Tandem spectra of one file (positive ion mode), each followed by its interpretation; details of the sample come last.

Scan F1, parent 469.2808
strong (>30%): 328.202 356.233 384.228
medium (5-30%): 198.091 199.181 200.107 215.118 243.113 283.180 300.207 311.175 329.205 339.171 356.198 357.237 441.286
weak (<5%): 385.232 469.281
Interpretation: Ion C26H37N4O4+, likely [M+H]+ of C26H36N4O4; structure open. Class: Carboxylic acids and derivatives. Confidence 0.98. Elutes at 5.1 min.
Assigned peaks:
  m/z 469.281 precursor
  m/z 441.286 C25H37N4O3+ (CO lost)
  m/z 384.228 C22H30N3O3+ (C4H7NO lost)
  m/z 356.233 C21H30N3O2+ (C5H7NO2 lost)
  m/z 339.171 C20H23N2O3+ (C6H14N2O lost)
  m/z 328.202 C19H26N3O2+ (C7H11NO2 lost)
  m/z 311.175 C19H23N2O2+ (C7H14N2O2 lost)
  m/z 300.207 C18H26N3O+ (C8H11NO3 lost)
  m/z 283.180 C18H23N2O+ (C8H14N2O3 lost)
  m/z 243.113 C14H15N2O2+
  m/z 215.118 C13H15N2O+
  m/z 200.107 C13H14NO+
  m/z 199.181 C11H23N2O+
  m/z 198.091 C13H12NO+

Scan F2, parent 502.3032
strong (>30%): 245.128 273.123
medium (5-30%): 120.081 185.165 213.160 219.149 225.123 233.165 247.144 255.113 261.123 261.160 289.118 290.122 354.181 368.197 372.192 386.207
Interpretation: Ion C26H40N5O5+, likely [M+NH4]+ of C26H36N4O5; structure open. Confidence 0.94. Elutes at 5.1 min.
Assigned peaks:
  m/z 386.207 C21H28N3O4+ (C5H12N2O lost)
  m/z 372.192 C20H26N3O4+ (C6H14N2O lost)
  m/z 368.197 C21H26N3O3+ (C5H14N2O2 lost)
  m/z 354.181 C20H24N3O3+ (C6H16N2O2 lost)
  m/z 289.118 C15H17N2O4+
  m/z 273.123 C15H17N2O3+
  m/z 261.160 C15H21N2O2+
  m/z 261.123 C14H17N2O3+
  m/z 255.113 C15H15N2O2+
  m/z 247.144 C14H19N2O2+
  m/z 245.128 C14H17N2O2+
  m/z 233.165 C14H21N2O+
  m/z 225.123 C11H17N2O3+
  m/z 219.149 C13H19N2O+
  m/z 213.160 C11H21N2O2+
  m/z 185.165 C10H21N2O+

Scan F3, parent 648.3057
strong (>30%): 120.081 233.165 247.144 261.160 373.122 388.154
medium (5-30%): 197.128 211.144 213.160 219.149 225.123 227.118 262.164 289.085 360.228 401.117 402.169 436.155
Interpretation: Ion C31H46N5O8S+, likely [M+H]+ of C31H45N5O8S; structure open. Class: Carboxylic acids and derivatives. Confidence 0.99. Elutes at 5.1 min.
Assigned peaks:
  m/z 436.155 C20H26N3O6S+
  m/z 402.169 C17H28N3O6S+
  m/z 401.117 C20H21N2O5S+
  m/z 388.154 C16H26N3O6S+
  m/z 373.122 C19H21N2O4S+
  m/z 360.228 C20H30N3O3+
  m/z 261.160 C15H21N2O2+
  m/z 247.144 C14H19N2O2+
  m/z 233.165 C14H21N2O+
  m/z 225.123 C11H17N2O3+
  m/z 219.149 C13H19N2O+
  m/z 213.160 C11H21N2O2+
  m/z 211.144 C11H19N2O2+
  m/z 197.128 C10H17N2O2+

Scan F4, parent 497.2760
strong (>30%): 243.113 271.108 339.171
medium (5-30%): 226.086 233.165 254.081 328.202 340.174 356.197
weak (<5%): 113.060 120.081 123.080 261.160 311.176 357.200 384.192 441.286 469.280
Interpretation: Ion formula C27H37N4O5+; adduct and structure open. Confidence 0.95. Elutes at 5.1 min.
Assigned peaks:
  m/z 469.280 C26H37N4O4+ (CO lost)
  m/z 441.286 C25H37N4O3+ (C2O2 lost)
  m/z 356.197 C20H26N3O3+ (C7H11NO2 lost)
  m/z 339.171 C20H23N2O3+ (C7H14N2O2 lost)
  m/z 328.202 C19H26N3O2+ (C8H11NO3 lost)
  m/z 311.176 C19H23N2O2+ (C8H14N2O3 lost)
  m/z 271.108 C15H15N2O3+
  m/z 261.160 C15H21N2O2+
  m/z 254.081 C15H12NO3+
  m/z 243.113 C14H15N2O2+
  m/z 233.165 C14H21N2O+
  m/z 226.086 C14H12NO2+
  m/z 123.080 C8H11O+

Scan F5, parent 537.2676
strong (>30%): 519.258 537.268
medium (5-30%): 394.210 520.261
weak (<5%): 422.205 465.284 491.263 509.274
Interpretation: Ion C27H38N4NaO6+, likely [M+Na]+ of C27H38N4O6; structure open. Class: Carboxylic acids and derivatives. Confidence 0.99. Elutes at 5.1 min.
Assigned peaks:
  m/z 537.268 precursor
  m/z 519.258 C27H36N4NaO5+ (H2O lost)
  m/z 491.263 C26H36N4NaO4+ (CH2O2 lost)

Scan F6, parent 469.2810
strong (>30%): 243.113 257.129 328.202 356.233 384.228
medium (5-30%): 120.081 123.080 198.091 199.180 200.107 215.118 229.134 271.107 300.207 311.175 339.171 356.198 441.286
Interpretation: Ion C26H37N4O4+, likely [M+H]+ of C26H36N4O4; structure open. Class: Carboxylic acids and derivatives. Confidence 0.94. Elutes at 5.2 min.
Assigned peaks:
  m/z 441.286 C25H37N4O3+ (CO lost)
  m/z 384.228 C22H30N3O3+ (C4H7NO lost)
  m/z 356.233 C21H30N3O2+ (C5H7NO2 lost)
  m/z 356.198 C20H26N3O3+ (C6H11NO lost)
  m/z 339.171 C20H23N2O3+ (C6H14N2O lost)
  m/z 328.202 C19H26N3O2+ (C7H11NO2 lost)
  m/z 311.175 C19H23N2O2+ (C7H14N2O2 lost)
  m/z 300.207 C18H26N3O+ (C8H11NO3 lost)
  m/z 271.107 C15H15N2O3+ (C11H22N2O lost)
  m/z 257.129 C15H17N2O2+
  m/z 243.113 C14H15N2O2+
  m/z 229.134 C14H17N2O+
  m/z 215.118 C13H15N2O+
  m/z 200.107 C13H14NO+
  m/z 199.180 C11H23N2O+
  m/z 198.091 C13H12NO+
  m/z 123.080 C8H11O+

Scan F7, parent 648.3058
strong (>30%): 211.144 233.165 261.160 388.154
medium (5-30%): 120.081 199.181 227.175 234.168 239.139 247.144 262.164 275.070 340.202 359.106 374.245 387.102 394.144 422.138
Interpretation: Ion C31H46N5O8S+, likely [M+H]+ of C31H45N5O8S; structure open. Confidence 0.98. Elutes at 5.3 min.
Assigned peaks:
  m/z 422.138 C19H24N3O6S+
  m/z 394.144 C18H24N3O5S+
  m/z 388.154 C16H26N3O6S+
  m/z 387.102 C19H19N2O5S+
  m/z 374.245 C21H32N3O3+
  m/z 359.106 C18H19N2O4S+
  m/z 261.160 C15H21N2O2+
  m/z 247.144 C14H19N2O2+
  m/z 239.139 C12H19N2O3+
  m/z 233.165 C14H21N2O+
  m/z 227.175 C12H23N2O2+
  m/z 211.144 C11H19N2O2+
  m/z 199.181 C11H23N2O+

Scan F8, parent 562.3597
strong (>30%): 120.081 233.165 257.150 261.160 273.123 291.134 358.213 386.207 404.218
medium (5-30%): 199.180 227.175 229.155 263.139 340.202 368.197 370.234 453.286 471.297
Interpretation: Ion formula C29H48N5O6+; adduct and structure open. Class: Polypeptides. Confidence 0.95. Elutes at 5.3 min.
Assigned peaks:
  m/z 471.297 C26H39N4O4+ (C3H9NO2 lost)
  m/z 453.286 C26H37N4O3+ (C3H11NO3 lost)
  m/z 404.218 C21H30N3O5+ (C8H18N2O lost)
  m/z 386.207 C21H28N3O4+ (C8H20N2O2 lost)
  m/z 370.234 C18H32N3O5+ (C11H16N2O lost)
  m/z 368.197 C23H28O4+•
  m/z 358.213 C20H28N3O3+
  m/z 340.202 C20H26N3O2+
  m/z 291.134 C15H19N2O4+
  m/z 273.123 C15H17N2O3+
  m/z 263.139 C14H19N2O3+
  m/z 261.160 C15H21N2O2+
  m/z 257.150 C12H21N2O4+
  m/z 233.165 C14H21N2O+
  m/z 229.155 C11H21N2O3+
  m/z 227.175 C12H23N2O2+
  m/z 199.180 C11H23N2O+

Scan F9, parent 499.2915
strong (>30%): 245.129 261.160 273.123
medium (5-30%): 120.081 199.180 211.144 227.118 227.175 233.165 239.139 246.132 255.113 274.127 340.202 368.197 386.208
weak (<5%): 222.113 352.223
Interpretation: Ion C27H39N4O5+, likely [M+H]+ of C27H38N4O5; structure open. Class: Carboxylic acids and derivatives. Confidence 0.99. Elutes at 5.4 min.
Assigned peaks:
  m/z 386.208 C21H28N3O4+ (C6H11NO lost)
  m/z 368.197 C21H26N3O3+ (C6H13NO2 lost)
  m/z 340.202 C20H26N3O2+ (C7H13NO3 lost)
  m/z 273.123 C15H17N2O3+
  m/z 261.160 C15H21N2O2+
  m/z 255.113 C15H15N2O2+
  m/z 245.129 C14H17N2O2+
  m/z 239.139 C12H19N2O3+
  m/z 233.165 C14H21N2O+
  m/z 227.175 C12H23N2O2+
  m/z 227.118 C14H15N2O+
  m/z 211.144 C11H19N2O2+
  m/z 199.180 C11H23N2O+

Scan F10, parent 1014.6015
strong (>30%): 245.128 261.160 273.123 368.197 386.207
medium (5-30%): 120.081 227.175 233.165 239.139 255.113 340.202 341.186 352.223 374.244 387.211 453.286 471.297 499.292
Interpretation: Ion C54H80N9O10+, likely [2M+NH4]+ of C27H38N4O5; structure open. Class: Carboxylic acids and derivatives. This ion alone may not settle the call. Confidence 0.92. Elutes at 5.4 min.
Assigned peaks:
  m/z 374.244 C21H32N3O3+
  m/z 368.197 C21H26N3O3+
  m/z 341.186 C20H25N2O3+
  m/z 340.202 C20H26N3O2+
  m/z 273.123 C15H17N2O3+
  m/z 261.160 C15H21N2O2+
  m/z 255.113 C15H15N2O2+
  m/z 245.128 C14H17N2O2+
  m/z 239.139 C12H19N2O3+
  m/z 233.165 C14H21N2O+
  m/z 227.175 C12H23N2O2+

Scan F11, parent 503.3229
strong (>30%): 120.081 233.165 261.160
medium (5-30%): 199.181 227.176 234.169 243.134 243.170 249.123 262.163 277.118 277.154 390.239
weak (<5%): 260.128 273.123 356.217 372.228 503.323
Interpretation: Ion C27H43N4O5+, likely [M+H]+ of C27H42N4O5; structure open. Confidence 0.91. Elutes at 5.5 min.
Chance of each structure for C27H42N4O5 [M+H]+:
  CCC(C)C1N=C(O)C(Cc2ccccc2)N=C(O)C(C(C)C(C)O)N=C(O)C(C(C)CC)N=C1O: 13%
  other: 87%
Assigned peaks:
  m/z 503.323 precursor
  m/z 390.239 C21H32N3O4+ (C6H11NO lost)
  m/z 356.217 C17H30N3O5+ (C10H13N lost)
  m/z 277.154 C15H21N2O3+
  m/z 277.118 C14H17N2O4+
  m/z 273.123 C15H17N2O3+
  m/z 261.160 C15H21N2O2+
  m/z 249.123 C13H17N2O3+
  m/z 243.170 C12H23N2O3+
  m/z 243.134 C11H19N2O4+
  m/z 233.165 C14H21N2O+
  m/z 227.176 C12H23N2O2+
  m/z 199.181 C11H23N2O+

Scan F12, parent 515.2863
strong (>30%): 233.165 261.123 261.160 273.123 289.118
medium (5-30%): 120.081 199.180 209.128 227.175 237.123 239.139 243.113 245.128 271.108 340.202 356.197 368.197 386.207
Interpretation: Ion C27H39N4O6+, likely [M+H]+ of C27H38N4O6; structure open. Class: Carboxylic acids and derivatives. Confidence 0.98. Elutes at 5.5 min.
Assigned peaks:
  m/z 386.207 C21H28N3O4+ (C6H11NO2 lost)
  m/z 368.197 C21H26N3O3+ (C6H13NO3 lost)
  m/z 356.197 C20H26N3O3+ (C7H13NO3 lost)
  m/z 340.202 C20H26N3O2+ (C7H13NO4 lost)
  m/z 289.118 C15H17N2O4+
  m/z 273.123 C15H17N2O3+
  m/z 271.108 C15H15N2O3+
  m/z 261.160 C15H21N2O2+
  m/z 261.123 C14H17N2O3+
  m/z 245.128 C14H17N2O2+
  m/z 243.113 C14H15N2O2+
  m/z 239.139 C12H19N2O3+
  m/z 237.123 C12H17N2O3+
  m/z 233.165 C14H21N2O+
  m/z 227.175 C12H23N2O2+
  m/z 209.128 C11H17N2O2+
  m/z 199.180 C11H23N2O+

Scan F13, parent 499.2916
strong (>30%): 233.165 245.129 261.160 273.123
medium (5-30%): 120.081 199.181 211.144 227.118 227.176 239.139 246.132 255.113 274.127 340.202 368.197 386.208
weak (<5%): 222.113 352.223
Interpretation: Ion C27H39N4O5+, likely [M+H]+ of C27H38N4O5; structure open. Class: Carboxylic acids and derivatives. Confidence 0.99. Elutes at 5.5 min.
Assigned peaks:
  m/z 386.208 C21H28N3O4+ (C6H11NO lost)
  m/z 368.197 C21H26N3O3+ (C6H13NO2 lost)
  m/z 340.202 C20H26N3O2+ (C7H13NO3 lost)
  m/z 273.123 C15H17N2O3+
  m/z 261.160 C15H21N2O2+
  m/z 255.113 C15H15N2O2+
  m/z 245.129 C14H17N2O2+
  m/z 239.139 C12H19N2O3+
  m/z 233.165 C14H21N2O+
  m/z 227.176 C12H23N2O2+
  m/z 227.118 C14H15N2O+
  m/z 211.144 C11H19N2O2+
  m/z 199.181 C11H23N2O+

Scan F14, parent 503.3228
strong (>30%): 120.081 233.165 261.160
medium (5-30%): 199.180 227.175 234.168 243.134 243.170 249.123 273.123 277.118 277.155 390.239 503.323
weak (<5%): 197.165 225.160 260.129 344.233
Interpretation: Ion C27H43N4O5+, likely [M+H]+ of C27H42N4O5; structure open. Confidence 0.91. Elutes at 5.6 min.
Chance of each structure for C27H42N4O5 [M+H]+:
  CCC(C)C1N=C(O)C(Cc2ccccc2)N=C(O)C(C(C)C(C)O)N=C(O)C(C(C)CC)N=C1O: 13%
  other: 87%
Assigned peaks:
  m/z 503.323 precursor
  m/z 390.239 C21H32N3O4+ (C6H11NO lost)
  m/z 277.155 C15H21N2O3+
  m/z 277.118 C14H17N2O4+
  m/z 273.123 C15H17N2O3+
  m/z 261.160 C15H21N2O2+
  m/z 260.129 C15H18NO3+
  m/z 249.123 C13H17N2O3+
  m/z 243.170 C12H23N2O3+
  m/z 243.134 C11H19N2O4+
  m/z 233.165 C14H21N2O+
  m/z 227.175 C12H23N2O2+
  m/z 225.160 C12H21N2O2+
  m/z 199.180 C11H23N2O+
  m/z 197.165 C11H21N2O+

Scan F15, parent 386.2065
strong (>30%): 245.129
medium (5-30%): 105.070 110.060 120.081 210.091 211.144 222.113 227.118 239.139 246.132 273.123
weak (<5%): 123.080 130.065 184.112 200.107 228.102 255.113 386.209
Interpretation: Ion formula C21H28N3O4+; adduct and structure open. Possibly formed in the source. Confidence 0.95. Elutes at 5.6 min.
Assigned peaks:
  m/z 386.209 precursor
  m/z 273.123 C15H17N2O3+ (C6H11NO lost)
  m/z 245.129 C14H17N2O2+ (C7H11NO2 lost)
  m/z 239.139 C12H19N2O3+ (C9H9NO lost)
  m/z 227.118 C14H15N2O+ (C7H13NO3 lost)
  m/z 222.113 C12H16NO3+ (C9H12N2O lost)
  m/z 211.144 C11H19N2O2+ (C10H9NO2 lost)
  m/z 210.091 C14H12NO+ (C7H16N2O3 lost)
  m/z 200.107 C13H14NO+ (C8H14N2O3 lost)
  m/z 110.060 C6H8NO+
  m/z 105.070 C8H9+

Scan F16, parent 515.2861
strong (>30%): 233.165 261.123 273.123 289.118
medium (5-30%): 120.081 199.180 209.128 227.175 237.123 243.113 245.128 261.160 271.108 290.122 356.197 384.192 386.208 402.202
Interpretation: Ion C27H39N4O6+, likely [M+H]+ of C27H38N4O6; structure open. Class: Carboxylic acids and derivatives. Confidence 0.98. Elutes at 5.6 min.
Assigned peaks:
  m/z 402.202 C21H28N3O5+ (C6H11NO lost)
  m/z 386.208 C21H28N3O4+ (C6H11NO2 lost)
  m/z 384.192 C21H26N3O4+ (C6H13NO2 lost)
  m/z 356.197 C20H26N3O3+ (C7H13NO3 lost)
  m/z 289.118 C15H17N2O4+
  m/z 273.123 C15H17N2O3+
  m/z 271.108 C15H15N2O3+
  m/z 261.160 C15H21N2O2+
  m/z 261.123 C14H17N2O3+
  m/z 245.128 C14H17N2O2+
  m/z 243.113 C14H15N2O2+
  m/z 237.123 C12H17N2O3+
  m/z 233.165 C14H21N2O+
  m/z 227.175 C12H23N2O2+
  m/z 209.128 C11H17N2O2+
  m/z 199.180 C11H23N2O+

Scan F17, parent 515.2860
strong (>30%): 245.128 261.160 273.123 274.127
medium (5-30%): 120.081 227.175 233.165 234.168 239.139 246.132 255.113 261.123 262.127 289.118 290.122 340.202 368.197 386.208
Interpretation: Ion C27H39N4O6+, likely [M+H]+ of C27H38N4O6; structure open. Confidence 0.91. Elutes at 5.6 min.
Assigned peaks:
  m/z 386.208 C21H28N3O4+ (C6H11NO2 lost)
  m/z 368.197 C21H26N3O3+ (C6H13NO3 lost)
  m/z 340.202 C20H26N3O2+ (C7H13NO4 lost)
  m/z 290.122 C10H18N4O6+•
  m/z 289.118 C15H17N2O4+
  m/z 273.123 C15H17N2O3+
  m/z 261.160 C15H21N2O2+
  m/z 261.123 C14H17N2O3+
  m/z 255.113 C15H15N2O2+
  m/z 245.128 C14H17N2O2+
  m/z 239.139 C12H19N2O3+
  m/z 233.165 C14H21N2O+
  m/z 227.175 C12H23N2O2+

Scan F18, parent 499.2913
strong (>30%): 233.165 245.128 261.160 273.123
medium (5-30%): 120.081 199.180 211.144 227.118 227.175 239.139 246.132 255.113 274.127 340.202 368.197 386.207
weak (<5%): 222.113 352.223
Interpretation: Ion C27H39N4O5+, likely [M+H]+ of C27H38N4O5; structure open. Class: Carboxylic acids and derivatives. Confidence 0.99. Elutes at 5.6 min.
Assigned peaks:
  m/z 386.207 C21H28N3O4+ (C6H11NO lost)
  m/z 368.197 C21H26N3O3+ (C6H13NO2 lost)
  m/z 340.202 C20H26N3O2+ (C7H13NO3 lost)
  m/z 273.123 C15H17N2O3+
  m/z 261.160 C15H21N2O2+
  m/z 255.113 C15H15N2O2+
  m/z 245.128 C14H17N2O2+
  m/z 239.139 C12H19N2O3+
  m/z 233.165 C14H21N2O+
  m/z 227.175 C12H23N2O2+
  m/z 227.118 C14H15N2O+
  m/z 211.144 C11H19N2O2+
  m/z 199.180 C11H23N2O+

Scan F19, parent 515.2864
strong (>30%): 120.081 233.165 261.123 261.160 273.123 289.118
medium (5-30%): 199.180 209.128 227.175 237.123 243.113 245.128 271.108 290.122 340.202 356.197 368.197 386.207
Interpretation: Ion C27H39N4O6+, likely [M+H]+ of C27H38N4O6; structure open. Class: Carboxylic acids and derivatives. Confidence 0.98. Elutes at 5.7 min.
Assigned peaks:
  m/z 386.207 C21H28N3O4+ (C6H11NO2 lost)
  m/z 368.197 C21H26N3O3+ (C6H13NO3 lost)
  m/z 356.197 C20H26N3O3+ (C7H13NO3 lost)
  m/z 340.202 C20H26N3O2+ (C7H13NO4 lost)
  m/z 289.118 C15H17N2O4+
  m/z 273.123 C15H17N2O3+
  m/z 271.108 C15H15N2O3+
  m/z 261.160 C15H21N2O2+
  m/z 261.123 C14H17N2O3+
  m/z 245.128 C14H17N2O2+
  m/z 243.113 C14H15N2O2+
  m/z 237.123 C12H17N2O3+
  m/z 233.165 C14H21N2O+
  m/z 227.175 C12H23N2O2+
  m/z 209.128 C11H17N2O2+
  m/z 199.180 C11H23N2O+

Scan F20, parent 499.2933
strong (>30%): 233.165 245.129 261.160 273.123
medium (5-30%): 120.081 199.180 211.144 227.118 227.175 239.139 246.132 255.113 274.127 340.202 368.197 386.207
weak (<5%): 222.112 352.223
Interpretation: Ion C27H39N4O5+, likely [M+H]+ of C27H38N4O5; structure open. Class: Carboxylic acids and derivatives. Confidence 0.99. Elutes at 5.7 min.
Assigned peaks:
  m/z 386.207 C21H28N3O4+ (C6H11NO lost)
  m/z 368.197 C21H26N3O3+ (C6H13NO2 lost)
  m/z 340.202 C20H26N3O2+ (C7H13NO3 lost)
  m/z 273.123 C15H17N2O3+
  m/z 261.160 C15H21N2O2+
  m/z 255.113 C15H15N2O2+
  m/z 245.129 C14H17N2O2+
  m/z 239.139 C12H19N2O3+
  m/z 233.165 C14H21N2O+
  m/z 227.175 C12H23N2O2+
  m/z 227.118 C14H15N2O+
  m/z 211.144 C11H19N2O2+
  m/z 199.180 C11H23N2O+

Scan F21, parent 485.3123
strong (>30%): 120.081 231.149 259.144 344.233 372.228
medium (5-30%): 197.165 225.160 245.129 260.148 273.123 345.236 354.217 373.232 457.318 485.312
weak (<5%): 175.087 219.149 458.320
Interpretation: Ion formula C27H41N4O4+; adduct and structure open. Confidence 0.99. Elutes at 5.7 min.
Assigned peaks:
  m/z 485.312 precursor
  m/z 457.318 C26H41N4O3+ (CO lost)
  m/z 372.228 C21H30N3O3+ (C6H11NO lost)
  m/z 354.217 C21H28N3O2+ (C6H13NO2 lost)
  m/z 344.233 C20H30N3O2+ (C7H11NO2 lost)
  m/z 273.123 C15H17N2O3+
  m/z 259.144 C15H19N2O2+
  m/z 245.129 C14H17N2O2+
  m/z 231.149 C14H19N2O+
  m/z 225.160 C12H21N2O2+
  m/z 219.149 C13H19N2O+
  m/z 197.165 C11H21N2O+
  m/z 175.087 C10H11N2O+

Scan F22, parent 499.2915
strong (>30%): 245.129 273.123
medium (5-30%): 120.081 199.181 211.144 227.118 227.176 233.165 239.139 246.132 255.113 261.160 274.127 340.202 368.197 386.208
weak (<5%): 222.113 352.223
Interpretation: Ion C27H39N4O5+, likely [M+H]+ of C27H38N4O5; structure open. Class: Carboxylic acids and derivatives. Confidence 0.99. Elutes at 5.8 min.
Assigned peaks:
  m/z 386.208 C21H28N3O4+ (C6H11NO lost)
  m/z 368.197 C21H26N3O3+ (C6H13NO2 lost)
  m/z 340.202 C20H26N3O2+ (C7H13NO3 lost)
  m/z 273.123 C15H17N2O3+
  m/z 261.160 C15H21N2O2+
  m/z 255.113 C15H15N2O2+
  m/z 245.129 C14H17N2O2+
  m/z 239.139 C12H19N2O3+
  m/z 233.165 C14H21N2O+
  m/z 227.176 C12H23N2O2+
  m/z 227.118 C14H15N2O+
  m/z 211.144 C11H19N2O2+
  m/z 199.181 C11H23N2O+

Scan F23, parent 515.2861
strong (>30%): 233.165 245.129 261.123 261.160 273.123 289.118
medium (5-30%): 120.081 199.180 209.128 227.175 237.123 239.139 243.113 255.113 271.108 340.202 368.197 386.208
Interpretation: Ion C27H39N4O6+, likely [M+H]+ of C27H38N4O6; structure open. Class: Carboxylic acids and derivatives. Confidence 0.98. Elutes at 5.8 min.
Assigned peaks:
  m/z 386.208 C21H28N3O4+ (C6H11NO2 lost)
  m/z 368.197 C21H26N3O3+ (C6H13NO3 lost)
  m/z 340.202 C20H26N3O2+ (C7H13NO4 lost)
  m/z 289.118 C15H17N2O4+
  m/z 273.123 C15H17N2O3+
  m/z 271.108 C15H15N2O3+
  m/z 261.160 C15H21N2O2+
  m/z 261.123 C14H17N2O3+
  m/z 255.113 C15H15N2O2+
  m/z 245.129 C14H17N2O2+
  m/z 243.113 C14H15N2O2+
  m/z 239.139 C12H19N2O3+
  m/z 237.123 C12H17N2O3+
  m/z 233.165 C14H21N2O+
  m/z 227.175 C12H23N2O2+
  m/z 209.128 C11H17N2O2+
  m/z 199.180 C11H23N2O+

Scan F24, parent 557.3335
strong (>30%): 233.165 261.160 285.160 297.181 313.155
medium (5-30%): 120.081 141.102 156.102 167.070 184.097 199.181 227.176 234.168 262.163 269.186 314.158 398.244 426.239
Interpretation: Ion formula C30H45N4O6+; adduct and structure open. Class: Carboxylic acids and derivatives. Confidence 0.95. Elutes at 5.8 min.
Assigned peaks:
  m/z 426.239 C24H32N3O4+ (C6H13NO2 lost)
  m/z 398.244 C23H32N3O3+ (C7H13NO3 lost)
  m/z 313.155 C18H21N2O3+
  m/z 297.181 C15H25N2O4+
  m/z 285.160 C17H21N2O2+
  m/z 269.186 C14H25N2O3+
  m/z 261.160 C15H21N2O2+
  m/z 233.165 C14H21N2O+
  m/z 227.176 C12H23N2O2+
  m/z 199.181 C11H23N2O+
  m/z 184.097 C9H14NO3+
  m/z 167.070 C9H11O3+
  m/z 156.102 C8H14NO2+
  m/z 141.102 C7H13N2O+

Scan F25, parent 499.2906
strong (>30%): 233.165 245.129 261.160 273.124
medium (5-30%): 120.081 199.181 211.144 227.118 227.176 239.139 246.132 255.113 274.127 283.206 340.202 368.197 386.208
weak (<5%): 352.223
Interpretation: Ion C27H39N4O5+, likely [M+H]+ of C27H38N4O5; structure open. Class: Carboxylic acids and derivatives. Confidence 0.99. Elutes at 5.9 min.
Assigned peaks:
  m/z 386.208 C21H28N3O4+ (C6H11NO lost)
  m/z 368.197 C21H26N3O3+ (C6H13NO2 lost)
  m/z 352.223 C18H30N3O4+ (C9H9NO lost)
  m/z 340.202 C20H26N3O2+ (C7H13NO3 lost)
  m/z 283.206 C20H27O+
  m/z 273.124 C15H17N2O3+
  m/z 261.160 C15H21N2O2+
  m/z 255.113 C15H15N2O2+
  m/z 245.129 C14H17N2O2+
  m/z 239.139 C12H19N2O3+
  m/z 233.165 C14H21N2O+
  m/z 227.176 C12H23N2O2+
  m/z 227.118 C14H15N2O+
  m/z 211.144 C11H19N2O2+
  m/z 199.181 C11H23N2O+

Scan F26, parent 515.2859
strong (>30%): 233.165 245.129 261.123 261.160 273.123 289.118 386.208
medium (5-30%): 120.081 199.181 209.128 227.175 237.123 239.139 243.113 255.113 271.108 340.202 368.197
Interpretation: Ion C27H39N4O6+, likely [M+H]+ of C27H38N4O6; structure open. Confidence 0.98. Elutes at 5.9 min.
Assigned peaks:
  m/z 386.208 C21H28N3O4+ (C6H11NO2 lost)
  m/z 368.197 C21H26N3O3+ (C6H13NO3 lost)
  m/z 340.202 C20H26N3O2+ (C7H13NO4 lost)
  m/z 289.118 C15H17N2O4+
  m/z 273.123 C15H17N2O3+
  m/z 271.108 C15H15N2O3+
  m/z 261.160 C15H21N2O2+
  m/z 261.123 C14H17N2O3+
  m/z 255.113 C15H15N2O2+
  m/z 245.129 C14H17N2O2+
  m/z 243.113 C14H15N2O2+
  m/z 239.139 C12H19N2O3+
  m/z 237.123 C12H17N2O3+
  m/z 233.165 C14H21N2O+
  m/z 227.175 C12H23N2O2+
  m/z 209.128 C11H17N2O2+
  m/z 199.181 C11H23N2O+

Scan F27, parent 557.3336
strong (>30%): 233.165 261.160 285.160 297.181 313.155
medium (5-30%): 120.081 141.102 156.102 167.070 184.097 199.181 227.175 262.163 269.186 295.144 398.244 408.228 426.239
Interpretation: Ion formula C30H45N4O6+; adduct and structure open. Class: Carboxylic acids and derivatives. Confidence 0.95. Elutes at 6.0 min.
Assigned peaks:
  m/z 426.239 C24H32N3O4+ (C6H13NO2 lost)
  m/z 408.228 C24H30N3O3+ (C6H15NO3 lost)
  m/z 398.244 C23H32N3O3+ (C7H13NO3 lost)
  m/z 313.155 C18H21N2O3+
  m/z 297.181 C15H25N2O4+
  m/z 295.144 C18H19N2O2+
  m/z 285.160 C17H21N2O2+
  m/z 269.186 C14H25N2O3+
  m/z 261.160 C15H21N2O2+
  m/z 233.165 C14H21N2O+
  m/z 227.175 C12H23N2O2+
  m/z 199.181 C11H23N2O+
  m/z 184.097 C9H14NO3+
  m/z 167.070 C9H11O3+
  m/z 156.102 C8H14NO2+
  m/z 141.102 C7H13N2O+

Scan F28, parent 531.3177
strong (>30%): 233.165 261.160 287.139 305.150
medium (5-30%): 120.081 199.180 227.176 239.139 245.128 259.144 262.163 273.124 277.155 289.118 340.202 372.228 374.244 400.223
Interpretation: Ion C28H43N4O6+, likely [M+H]+ of C28H42N4O6; structure open. Confidence 0.93. Elutes at 6.1 min.
Assigned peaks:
  m/z 400.223 C22H30N3O4+ (C6H13NO2 lost)
  m/z 374.244 C21H32N3O3+ (C7H11NO3 lost)
  m/z 372.228 C21H30N3O3+ (C7H13NO3 lost)
  m/z 340.202 C20H26N3O2+ (C8H17NO4 lost)
  m/z 305.150 C16H21N2O4+
  m/z 289.118 C15H17N2O4+
  m/z 287.139 C16H19N2O3+
  m/z 277.155 C15H21N2O3+
  m/z 273.124 C15H17N2O3+
  m/z 261.160 C15H21N2O2+
  m/z 259.144 C15H19N2O2+
  m/z 245.128 C14H17N2O2+
  m/z 239.139 C12H19N2O3+
  m/z 233.165 C14H21N2O+
  m/z 227.176 C12H23N2O2+
  m/z 199.180 C11H23N2O+

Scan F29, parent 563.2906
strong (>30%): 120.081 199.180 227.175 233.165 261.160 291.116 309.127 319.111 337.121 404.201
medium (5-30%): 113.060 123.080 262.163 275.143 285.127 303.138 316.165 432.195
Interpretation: Ion C28H43N4O6S+, likely [M+H]+ of C28H42N4O6S; structure open. Confidence 0.96. Elutes at 6.1 min.
Assigned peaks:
  m/z 432.195 C22H30N3O4S+ (C6H13NO2 lost)
  m/z 404.201 C21H30N3O3S+ (C7H13NO3 lost)
  m/z 337.121 C16H21N2O4S+
  m/z 319.111 C16H19N2O3S+
  m/z 316.165 C17H22N3O3+
  m/z 261.160 C15H21N2O2+
  m/z 233.165 C14H21N2O+
  m/z 227.175 C12H23N2O2+
  m/z 199.180 C11H23N2O+
  m/z 123.080 C8H11O+
  m/z 113.060 C6H9O2+

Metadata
Organism or sample type: Streptomyces sp.
MS platform: Q Exactive
Run details: extract: methanol; material: culture extract; method: C18 reversed phase, positive mode DDA, Q Exactive; time: 14 days; medium: ISP-2 agar
Study: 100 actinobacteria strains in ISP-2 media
